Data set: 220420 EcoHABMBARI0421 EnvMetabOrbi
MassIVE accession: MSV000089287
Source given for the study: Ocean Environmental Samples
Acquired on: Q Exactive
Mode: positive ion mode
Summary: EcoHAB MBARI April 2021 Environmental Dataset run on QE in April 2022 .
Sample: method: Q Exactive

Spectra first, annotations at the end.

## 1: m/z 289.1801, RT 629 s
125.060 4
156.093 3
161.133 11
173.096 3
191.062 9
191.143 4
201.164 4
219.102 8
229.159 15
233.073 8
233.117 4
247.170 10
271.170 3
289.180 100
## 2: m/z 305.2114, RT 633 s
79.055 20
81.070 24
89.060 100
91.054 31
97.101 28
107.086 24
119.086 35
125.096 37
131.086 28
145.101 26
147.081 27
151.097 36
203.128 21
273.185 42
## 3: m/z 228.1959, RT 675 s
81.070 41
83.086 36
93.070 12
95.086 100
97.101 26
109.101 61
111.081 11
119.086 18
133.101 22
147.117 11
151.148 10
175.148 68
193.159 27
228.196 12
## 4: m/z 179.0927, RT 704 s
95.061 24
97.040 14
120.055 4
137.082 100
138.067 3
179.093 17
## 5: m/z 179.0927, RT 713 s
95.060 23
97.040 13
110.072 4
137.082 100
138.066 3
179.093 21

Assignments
1 (289.1801): Composition C18H25O3+; not identified further.
Annotated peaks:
- 289.180 C18H25O3+ (precursor)
- 271.170 C18H23O2+ (H2O lost)
- 247.170 C16H23O2+ (C2H2O lost)
- 233.117 C14H17O3+ (C4H8 lost)
- 229.159 C16H21O+ (C2H4O2 lost)
- 219.102 C13H15O3+ (C5H10 lost)
- 201.164 C15H21+ (C3H4O3 lost)
- 191.143 C13H19O+ (C5H6O2 lost)
- 173.096 C12H13O+
- 161.133 C12H17+
- 156.093 C12H12+•
- 125.060 C7H9O2+
2 (305.2114): Composition C19H29O3+; not identified further.
Annotated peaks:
- 273.185 C18H25O2+ (CH4O lost)
- 147.081 C10H11O+
- 145.101 C11H13+
- 131.086 C10H11+
- 125.096 C8H13O+
- 119.086 C9H11+
- 107.086 C8H11+
- 97.101 C7H13+
- 91.054 C7H7+
- 81.070 C6H9+
- 79.055 C6H7+
3 (228.1959): Composition C13H26NO2+; not identified further. Likely class: Fatty Acyls.
Annotated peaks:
- 228.196 C13H26NO2+ (precursor)
- 193.159 C13H21O+ (H2O + NH3 lost)
- 175.148 C13H19+ (2 H2O + NH3 lost)
- 151.148 C11H19+ (C2H7NO2 lost)
- 147.117 C11H15+ (C2H11NO2 lost)
- 133.101 C10H13+ (C3H13NO2 lost)
- 119.086 C9H11+
- 111.081 C7H11O+
- 109.101 C8H13+
- 97.101 C7H13+
- 95.086 C7H11+
- 93.070 C7H9+
- 83.086 C6H11+
- 81.070 C6H9+
4 (179.0927): Composition C8H11N4O+; not identified further.
Annotated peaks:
- 179.093 C8H11N4O+ (precursor)
- 137.082 C6H9N4+ (C2H2O lost)
- 97.040 C4H5N2O+ (C4H6N2 lost)
- 95.061 C5H7N2+ (C3H4N2O lost)
5 (179.0927): Composition C8H11N4O+; not identified further.
Annotated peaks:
- 179.093 C8H11N4O+ (precursor)
- 137.082 C6H9N4+ (C2H2O lost)
- 97.040 C4H5N2O+ (C4H6N2 lost)
- 95.060 C5H7N2+ (C3H4N2O lost)
